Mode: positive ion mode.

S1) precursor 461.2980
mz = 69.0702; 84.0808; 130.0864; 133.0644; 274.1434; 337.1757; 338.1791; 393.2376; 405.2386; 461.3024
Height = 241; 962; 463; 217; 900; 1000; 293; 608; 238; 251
label = C5H9+; C5H10N+; C6H12NO2+; C9H9O+; C16H20NO3+; C17H25N2O5+; -; C21H33N2O5+ (loss of C5H8); C22H33N2O5+ (loss of C4H8); C26H41N2O5+ (precursor)
Which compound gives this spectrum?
Composition C26H41N2O5+; not identified further. tR 4.0 min.

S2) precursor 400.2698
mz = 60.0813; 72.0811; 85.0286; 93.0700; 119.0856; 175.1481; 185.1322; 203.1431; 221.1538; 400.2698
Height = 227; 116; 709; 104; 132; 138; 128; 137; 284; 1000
label = C3H10N+; C4H10N+; C4H5O2+; C7H9+; C9H11+; C13H19+; C14H17+; C14H19O+; C14H21O2+; C21H38NO6+ (precursor)
Which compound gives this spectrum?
[M+H]+ of CAR 14:2;O2, C21H37NO6 (rule-based lipid annotation). tR 3.6 min.

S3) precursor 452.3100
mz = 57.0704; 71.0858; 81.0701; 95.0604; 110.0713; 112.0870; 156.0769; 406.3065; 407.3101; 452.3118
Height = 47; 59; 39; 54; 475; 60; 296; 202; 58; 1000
label = -; -; C6H9+; C5H7N2+; C5H8N3+; C5H10N3+; C6H10N3O2+; C23H40N3O3+ (loss of CH2O2); -; C24H42N3O5+ (precursor)
What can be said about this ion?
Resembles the [M+H]+ spectrum of FA 18:2 amide of histidine (m/z 418.3064); the precursor differs by +H2O2. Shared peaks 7, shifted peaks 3. Ion C24H42N3O5+, neutral C24H41N3O5. Likely change: two hydroxyls across a double bond. The scaffold is a hypothesis. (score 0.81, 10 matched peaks). tR 3.7 min.

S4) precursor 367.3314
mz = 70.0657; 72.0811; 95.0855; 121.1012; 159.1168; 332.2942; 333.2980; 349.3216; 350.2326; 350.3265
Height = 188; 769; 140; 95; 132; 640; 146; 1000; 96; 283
label = C4H8N+; C4H10N+; C7H11+; C9H13+; C12H15+; C22H38NO+ (loss of H2O + NH3); -; C22H41N2O+ (loss of H2O); -; -
Which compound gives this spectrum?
Composition C22H43N2O2+; not identified further. tR 4.2 min.

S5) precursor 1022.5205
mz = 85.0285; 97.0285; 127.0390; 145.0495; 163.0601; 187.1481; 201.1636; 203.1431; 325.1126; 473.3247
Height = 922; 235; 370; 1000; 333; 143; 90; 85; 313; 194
label = C4H5O2+; C5H5O2+; C6H7O3+; C6H9O4+; C6H11O5+; C14H19+; C15H21+; C14H19O+; C12H21O10+; C29H45O5+
Best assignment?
Ion C48H80NO22+, likely [M+NH4]+ of C48H76O22; structure open. tR 3.6 min.

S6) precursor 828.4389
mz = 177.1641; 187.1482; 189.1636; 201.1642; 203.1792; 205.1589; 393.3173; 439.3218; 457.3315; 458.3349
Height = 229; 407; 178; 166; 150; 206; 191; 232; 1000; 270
label = C13H21+; C14H19+; C14H21+; C15H21+; C15H23+; C14H21O+; C28H41O+; C29H43O3+; C29H45O4+; -
Which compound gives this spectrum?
Ion C41H66NO16+, likely [M+NH4]+ of C41H62O16; structure open. tR 4.2 min.

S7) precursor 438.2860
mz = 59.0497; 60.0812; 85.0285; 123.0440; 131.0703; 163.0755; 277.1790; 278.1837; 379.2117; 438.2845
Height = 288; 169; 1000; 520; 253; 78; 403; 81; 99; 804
label = C3H7O+; C3H10N+; C4H5O2+; C7H7O2+; C6H11O3+; C10H11O2+; C17H25O3+; -; C21H31O6+ (loss of C3H9N); C24H40NO6+ (precursor)
Identity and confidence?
Lipid: CAR 17:4;O2 (C24H39NO6, [M+H]+). tR 3.7 min.

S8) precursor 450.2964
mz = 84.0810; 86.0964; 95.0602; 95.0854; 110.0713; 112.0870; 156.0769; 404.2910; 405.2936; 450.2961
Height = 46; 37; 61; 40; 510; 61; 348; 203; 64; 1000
label = -; -; C5H7N2+; C7H11+; C5H8N3+; C5H10N3+; C6H10N3O2+; C23H38N3O3+ (loss of CH2O2); -; C24H40N3O5+ (precursor)
What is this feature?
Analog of FA 18:2 amide of histidine; mass difference +31.9898, +O2. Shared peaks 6, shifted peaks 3. Formula C24H39N3O5, [M+H]+. The formula is firmer than the structure. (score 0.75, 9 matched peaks). tR 3.3 min.

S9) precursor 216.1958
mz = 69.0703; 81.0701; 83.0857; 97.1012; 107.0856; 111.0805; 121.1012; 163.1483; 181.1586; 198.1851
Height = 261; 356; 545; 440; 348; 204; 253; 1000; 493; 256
label = C5H9+; C6H9+; C6H11+; C7H13+; C8H11+; C7H11O+; C9H13+ (loss of C3H13NO2); C12H19+ (loss of 2 H2O + NH3); C12H21O+ (loss of H2O + NH3); C12H24NO+ (loss of H2O)
Best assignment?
Composition C12H26NO2+; not identified further. Class: Fatty Acyls. tR 3.4 min.

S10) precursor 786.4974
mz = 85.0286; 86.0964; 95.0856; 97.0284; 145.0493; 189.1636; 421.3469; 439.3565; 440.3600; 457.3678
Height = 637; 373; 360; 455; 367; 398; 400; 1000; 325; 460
label = C4H5O2+; -; C7H11+; C5H5O2+; C6H9O4+; C14H21+; C30H45O+; C30H47O2+; -; C30H49O3+
What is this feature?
Composition C41H72NO13+; not identified further. tR 4.1 min.

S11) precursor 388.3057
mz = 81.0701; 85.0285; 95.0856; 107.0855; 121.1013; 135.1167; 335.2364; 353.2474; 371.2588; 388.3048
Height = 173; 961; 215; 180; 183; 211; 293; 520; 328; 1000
label = C6H9+; C4H5O2+; C7H11+; C8H11+; C9H13+; C10H15+; -; -; -; C21H42NO5+ (precursor)
What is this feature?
acylcarnitine; CAR 14:0;O; C21H41NO5; [M+H]+. Only the carbons, unsaturation and extra oxygens of the chain are known. tR 4.2 min.

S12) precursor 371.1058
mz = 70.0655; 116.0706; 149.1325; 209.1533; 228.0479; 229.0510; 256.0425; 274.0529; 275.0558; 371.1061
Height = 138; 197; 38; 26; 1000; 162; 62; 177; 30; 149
label = C4H8N+; C5H10NO2+; -; -; C13H10NOS+; -; C14H10NO2S+; C14H12NO3S+ (loss of C5H7NO); -; C19H19N2O4S+ (precursor)
Best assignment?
Composition C19H19N2O4S+; not identified further. tR 3.8 min.

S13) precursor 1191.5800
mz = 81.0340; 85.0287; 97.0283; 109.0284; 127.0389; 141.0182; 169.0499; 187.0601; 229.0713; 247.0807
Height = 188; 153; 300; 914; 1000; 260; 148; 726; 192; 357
label = C5H5O+; C4H5O2+; C5H5O2+; C6H5O2+; C6H7O3+; C6H5O4+; C8H9O4+; C8H11O5+; C10H13O6+; C10H15O7+
What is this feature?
Ion C57H91O26+, likely [M+H]+ of C57H90O26; structure open. Class: Organooxygen compounds. tR 3.5 min.
Structure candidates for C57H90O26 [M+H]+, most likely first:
CC(=O)OCC1OC(OC2C(O)COC(OC3C(O)C(C)(C)CC4C5=CCC6C7(C)CCC(OC8OC(C(=O)O)C(O)C(O)C8OC8OC(CO)C(O)C(O)C8O)C(C)(CO)C7CCC6(C)C5(C)CCC43C)C2O)C(O)C(OC(C)=O)C1O (in silico) 0.07
CC(=O)OCC1OC(OC2C(O)COC(OC3C(O)C(C)(C)CC4C5=CCC6C7(C)CCC(OC8OC(C(=O)O)C(O)C(O)C8OC8OC(CO)C(O)C(O)C8O)C(C)(CO)C7CCC6(C)C5(C)CCC43C)C2O)C(O)C(O)C1OC(C)=O (in silico) 0.06
something else 0.87

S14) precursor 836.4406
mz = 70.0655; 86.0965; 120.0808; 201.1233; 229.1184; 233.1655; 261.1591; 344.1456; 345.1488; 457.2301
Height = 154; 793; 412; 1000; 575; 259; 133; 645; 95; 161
label = C4H8N+; C5H12N+; C8H10N+; C9H17N2O3+; -; C14H21N2O+; C15H21N2O2+; -; -; -
Which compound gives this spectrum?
Ion C39H62N7O13+, likely [M+H]+ of C39H61N7O13; structure open. tR 3.4 min.

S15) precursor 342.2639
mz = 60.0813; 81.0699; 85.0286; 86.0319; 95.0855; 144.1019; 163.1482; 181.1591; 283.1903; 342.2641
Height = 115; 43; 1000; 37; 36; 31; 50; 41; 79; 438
label = C3H10N+; C6H9+; C4H5O2+; -; -; -; C12H19+; C12H21O+; C16H27O4+ (loss of C3H9N); C19H36NO4+ (precursor)
Identity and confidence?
acylcarnitine; CAR 12:1; C19H35NO4; [M+H]+. tR 4.3 min.

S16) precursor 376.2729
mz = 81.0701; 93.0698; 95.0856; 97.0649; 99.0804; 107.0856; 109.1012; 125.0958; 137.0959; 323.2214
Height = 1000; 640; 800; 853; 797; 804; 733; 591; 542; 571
label = C6H9+; C7H9+; C7H11+; C6H9O+; C6H11O+; C8H11+; C8H13+; C8H13O+; C9H13O+; C19H31O4+ (loss of 2 H2O + NH3)
Identity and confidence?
Ion C19H38NO6+, likely [M+NH4]+ of C19H34O6; structure open. tR 3.5 min.

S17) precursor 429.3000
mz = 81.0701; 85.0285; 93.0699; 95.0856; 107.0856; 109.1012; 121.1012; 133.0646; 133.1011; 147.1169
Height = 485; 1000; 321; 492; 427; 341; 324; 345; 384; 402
label = C6H9+; C4H5O2+; C7H9+; C7H11+; C8H11+; C8H13+; C9H13+; C9H9O+; C10H13+; C11H15+
What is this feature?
Composition C27H41O4+; not identified further. tR 4.1 min.
Structure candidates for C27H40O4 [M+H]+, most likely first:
CC(=O)OC1CC2C3(C)CCCC(C)(C)C3CCC2(C)C2CC=C(C=O)C(C=O)C12C 0.41
C=C1CC(O)C=CC2CC(=C)C(CCC(CC=CC)OC(=O)C(C)CC(C)C=C1C)O2 0.04
something else 0.55

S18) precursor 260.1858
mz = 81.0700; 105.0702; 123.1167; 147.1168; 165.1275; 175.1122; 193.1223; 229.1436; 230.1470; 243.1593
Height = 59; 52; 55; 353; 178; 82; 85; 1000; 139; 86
label = C6H9+; C8H9+; C9H15+; C11H15+; C11H17O+ (loss of C2H9NO3); C12H15O+ (loss of CH11NO3); C12H17O2+ (loss of CH9NO2); C12H21O4+ (loss of CH5N); -; C13H23O4+ (loss of NH3)
What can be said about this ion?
Ion C13H26NO4+, likely [M+NH4]+ of C13H22O4; structure open. tR 4.4 min.

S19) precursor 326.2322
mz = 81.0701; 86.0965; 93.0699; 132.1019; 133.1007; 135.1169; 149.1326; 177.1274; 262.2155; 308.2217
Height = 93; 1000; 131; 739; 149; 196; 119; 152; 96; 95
label = C6H9+; C5H12N+; C7H9+; C6H14NO2+; C10H13+; C10H15+; C11H17+; C12H17O+; C17H28NO+ (loss of CH2O2 + H2O); C18H30NO3+ (loss of H2O)
Annotation?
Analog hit: JA-L-Ile | CCC=CCC1C(=O)CCC1CC(=O)NC(C(=O)O)C(C)CC | [M+H]+ | delta +2.0157 | +H2. 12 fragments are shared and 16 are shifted. Formula C18H31NO4, [M+H]+. Treat the relationship as a lead only. tR 3.9 min.

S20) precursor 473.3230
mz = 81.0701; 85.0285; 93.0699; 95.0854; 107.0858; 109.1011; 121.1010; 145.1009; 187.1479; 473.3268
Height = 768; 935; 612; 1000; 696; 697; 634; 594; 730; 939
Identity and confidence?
No confident match or formula. tR 3.8 min.

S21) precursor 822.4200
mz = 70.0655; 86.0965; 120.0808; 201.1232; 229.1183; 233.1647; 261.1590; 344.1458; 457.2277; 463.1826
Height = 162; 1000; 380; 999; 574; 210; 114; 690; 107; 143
label = C4H8N+; C5H12N+; C8H10N+; C9H17N2O3+; -; C14H21N2O+; C15H21N2O2+; -; -; -
Which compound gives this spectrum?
Ion C38H60N7O13+, likely [M+H]+ of C38H59N7O13; structure open. tR 3.2 min.

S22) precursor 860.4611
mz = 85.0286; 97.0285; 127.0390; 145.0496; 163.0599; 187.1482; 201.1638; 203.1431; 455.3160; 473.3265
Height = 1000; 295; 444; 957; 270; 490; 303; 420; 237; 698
label = C4H5O2+; C5H5O2+; C6H7O3+; C6H9O4+; C6H11O5+; C14H19+; C15H21+; C14H19O+; C29H43O4+; C29H45O5+
Identity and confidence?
Ion C42H70NO17+, likely [M+NH4]+ of C42H66O17; structure open. tR 3.7 min.

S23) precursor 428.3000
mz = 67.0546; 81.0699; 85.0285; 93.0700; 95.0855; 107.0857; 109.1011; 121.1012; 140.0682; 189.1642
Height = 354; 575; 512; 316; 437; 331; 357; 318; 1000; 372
label = C5H7+; C6H9+; C4H5O2+; C7H9+; C7H11+; C8H11+; C8H13+; C9H13+; -; C14H21+
Annotation?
[M+H]+ of CAR 16:2;O2, C23H41NO6 (rule-based lipid annotation). Only the carbons, unsaturation and extra oxygens of the chain are known. tR 3.9 min.

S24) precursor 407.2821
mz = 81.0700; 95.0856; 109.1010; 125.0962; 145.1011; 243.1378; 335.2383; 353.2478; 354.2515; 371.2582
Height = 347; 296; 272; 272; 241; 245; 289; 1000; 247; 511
label = C6H9+; C7H11+; C8H13+; C8H13O+; C11H13+; -; C24H31O+ (loss of H8O4); C24H33O2+ (loss of 3 H2O); -; C24H35O3+ (loss of 2 H2O)
Identity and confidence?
Ion C24H39O5+, likely [M+H]+ of C24H38O5; structure open. tR 3.5 min.

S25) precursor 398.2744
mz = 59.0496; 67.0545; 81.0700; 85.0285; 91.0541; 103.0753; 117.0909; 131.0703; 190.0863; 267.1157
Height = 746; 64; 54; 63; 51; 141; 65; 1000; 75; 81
label = C3H7O+; C5H7+; C6H9+; C4H5O2+; C7H7+; C5H11O2+; C6H13O2+; C6H11O3+; C11H12NO2+; -
Best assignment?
Ion C18H40NO8+, likely [M+NH4]+ of C18H36O8; structure open. tR 3.3 min.
Structure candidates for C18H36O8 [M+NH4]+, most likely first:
CC(O)COC(C)COC(C)COC(C)COC(C)COC(C)C(=O)O (in silico) 0.20
CC(O)COC(C)COC(C)COC(C)C(=O)OC(C)COC(C)CO 0.03
something else 0.77

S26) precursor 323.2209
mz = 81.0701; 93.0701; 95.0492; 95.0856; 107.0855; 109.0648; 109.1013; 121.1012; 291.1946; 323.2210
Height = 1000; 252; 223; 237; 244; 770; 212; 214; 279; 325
label = C6H9+; C7H9+; C6H7O+; C7H11+; C8H11+; C7H9O+; C8H13+; C9H13+; -; C19H31O4+ (precursor)
What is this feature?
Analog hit: FA 18:3;O2 | [M+H-H2O]+ | delta +30.0106 | +CH2O. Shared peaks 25, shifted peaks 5. That gives C19H31O4+. The formula is firmer than the structure. tR 3.7 min.

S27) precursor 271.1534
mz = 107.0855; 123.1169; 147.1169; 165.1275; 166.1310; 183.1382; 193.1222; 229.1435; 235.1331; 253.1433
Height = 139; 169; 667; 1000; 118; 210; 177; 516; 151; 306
label = C8H11+; C9H15+; C11H15+; C11H17O+; -; C11H19O2+ (loss of C3H4O3); C12H17O2+ (loss of C2H6O3); C12H21O4+ (loss of C2H2O); C14H19O3+ (loss of 2 H2O); C14H21O4+ (loss of H2O)
What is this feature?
Ion C14H23O5+, likely [M+H]+ of C14H22O5; structure open. tR 3.2 min.

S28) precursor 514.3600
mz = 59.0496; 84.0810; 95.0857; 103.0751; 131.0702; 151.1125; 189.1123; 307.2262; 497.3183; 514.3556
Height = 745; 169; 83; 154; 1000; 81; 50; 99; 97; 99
label = C3H7O+; -; C7H11+; C5H11O2+; C6H11O3+; C10H15O+; C9H17O4+; -; -; C24H52NO10+ (precursor)
Best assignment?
Ion C24H52NO10+, likely [M+NH4]+ of C24H48O10; structure open. tR 4.1 min.
Structure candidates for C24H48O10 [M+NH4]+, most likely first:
CC(O)COC(C)COC(C)COC(C)COC(C)COC(C)COC(C)COC(C)C(=O)O (in silico) 0.16
CC(O)COC(C)COC(C)COC(C)C(=O)OC(C)COC(C)COC(C)COC(C)CO 0.08
CC(O)COC(C)COC(C)COC(C)COC(C)COC(C)COC(C)COCCC(=O)O 0.04
something else 0.72

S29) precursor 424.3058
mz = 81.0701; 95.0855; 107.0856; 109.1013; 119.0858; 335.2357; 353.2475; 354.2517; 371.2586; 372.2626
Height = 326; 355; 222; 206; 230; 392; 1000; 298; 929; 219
label = C6H9+; C7H11+; C8H11+; -; C9H11+; C24H31O+ (loss of H11NO4); C24H33O2+ (loss of H9NO3); -; C24H35O3+ (loss of 2 H2O + NH3); -
Annotation?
Level 3: C24H38O5 | [M+NH4]+ | 3-Dehydrocholic acid or isomer | C12(C)CCC(=O)CC1CC(O)C1C2CC(O)C2(C)C(C(C)CCC(=O)O)CCC12. tR 4.0 min.

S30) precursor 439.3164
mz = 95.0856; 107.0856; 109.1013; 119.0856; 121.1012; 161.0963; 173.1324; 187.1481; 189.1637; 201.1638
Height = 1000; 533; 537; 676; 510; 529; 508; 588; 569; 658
label = C7H11+; C8H11+; C8H13+; C9H11+; C9H13+; C11H13O+; C13H17+; C14H19+; C14H21+; C15H21+
Best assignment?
Composition C29H43O3+; not identified further. tR 4.4 min.

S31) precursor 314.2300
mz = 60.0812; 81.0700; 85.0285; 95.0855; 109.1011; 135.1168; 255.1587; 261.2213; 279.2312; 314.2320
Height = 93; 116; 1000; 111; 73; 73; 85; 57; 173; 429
label = C3H10N+; C6H9+; C4H5O2+; C7H11+; C8H13+; C10H15+; C14H23O4+ (loss of C3H9N); -; -; C17H32NO4+ (precursor)
What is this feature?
Composition C17H32NO4+; not identified further. tR 3.7 min.

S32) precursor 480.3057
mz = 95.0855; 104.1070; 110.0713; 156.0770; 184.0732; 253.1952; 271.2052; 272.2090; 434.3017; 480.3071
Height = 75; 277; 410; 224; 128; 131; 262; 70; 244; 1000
label = C7H11+; C5H14NO+; -; -; C5H15NO4P+; C19H25+; -; -; C22H45NO5P+ (loss of CH2O2); C23H47NO7P+ (precursor)
Which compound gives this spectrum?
LPC 15:1, C23H46NO7P, [M+H]+; lysophosphatidylcholine by its class-specific fragments. tR 3.7 min.

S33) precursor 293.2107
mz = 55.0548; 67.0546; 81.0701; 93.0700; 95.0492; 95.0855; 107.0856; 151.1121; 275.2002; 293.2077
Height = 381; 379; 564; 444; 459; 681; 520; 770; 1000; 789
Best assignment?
Unassigned. tR 3.5 min.

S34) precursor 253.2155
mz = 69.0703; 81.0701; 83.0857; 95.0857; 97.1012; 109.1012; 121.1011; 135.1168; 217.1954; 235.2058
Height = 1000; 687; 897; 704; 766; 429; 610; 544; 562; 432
label = C5H9+; C6H9+; C6H11+; C7H11+; C7H13+; C8H13+; C9H13+; C10H15+; C16H25+ (loss of 2 H2O); C16H27O+ (loss of H2O)
What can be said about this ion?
Composition C16H29O2+; not identified further. tR 3.9 min.

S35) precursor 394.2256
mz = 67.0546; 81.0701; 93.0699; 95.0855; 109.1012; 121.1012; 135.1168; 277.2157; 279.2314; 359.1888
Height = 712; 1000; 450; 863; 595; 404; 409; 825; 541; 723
label = C5H7+; C6H9+; C7H9+; C7H11+; C8H13+; C9H13+; C10H15+; -; -; C18H31O5S+ (loss of H2O + NH3)
Which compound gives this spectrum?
Ion C18H36NO6S+, likely [M+NH4]+ of C18H32O6S; structure open. tR 3.9 min.

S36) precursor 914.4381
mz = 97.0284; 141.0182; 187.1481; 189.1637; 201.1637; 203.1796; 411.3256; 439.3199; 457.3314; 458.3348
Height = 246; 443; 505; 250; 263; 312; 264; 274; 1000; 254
label = C5H5O2+; C6H5O4+; C14H19+; C14H21+; C15H21+; C15H23+; C28H43O2+; C29H43O3+; C29H45O4+; -
Identity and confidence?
Ion C44H68NO19+, likely [M+NH4]+ of C44H64O19; structure open. tR 4.2 min.

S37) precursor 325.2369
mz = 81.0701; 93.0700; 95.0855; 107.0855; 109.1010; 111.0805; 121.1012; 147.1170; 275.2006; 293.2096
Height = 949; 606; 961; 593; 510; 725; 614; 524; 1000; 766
label = C6H9+; C7H9+; C7H11+; C8H11+; C8H13+; C7H11O+; C9H13+; C11H15+; C18H27O2+ (loss of CH6O2); C18H29O3+ (loss of CH4O)
Annotation?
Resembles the [M+H-H2O]+ spectrum of FA 18:2;O3 (m/z 311.2217); the precursor differs by +CH2. 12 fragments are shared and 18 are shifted. Ion formula C19H33O4+. The link is tentative. tR 4.3 min.

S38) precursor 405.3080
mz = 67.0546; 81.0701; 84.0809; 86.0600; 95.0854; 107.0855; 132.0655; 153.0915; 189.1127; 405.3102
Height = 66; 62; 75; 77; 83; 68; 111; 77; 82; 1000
label = C5H7+; C6H9+; C5H10N+; C4H8NO+; C7H11+; C8H11+; C5H10NO3+; C9H13O2+; -; C22H42N2NaO3+ (precursor)
Identity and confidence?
Ion C22H42N2NaO3+, likely [M+Na]+ of C22H42N2O3; structure open. Another ion of the same compound would help confirm this. tR 4.0 min.

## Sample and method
Sample origin: Mus musculus
Acquired on: Q Exactive
Preparation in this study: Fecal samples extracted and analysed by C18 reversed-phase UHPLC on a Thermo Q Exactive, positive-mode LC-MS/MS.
Sample: time: day 2 of sleep disruption; strain: C57BL/6N; latitude and longitude as deposited: 42.06 N, 87.67 W; medium: regular chow diet; method: C18 RP UHPLC, Q Exactive, positive mode; material: feces; treatment: sleep disruption
Dataset: ONR MouseStudy
Keywords: Sleep Disruption
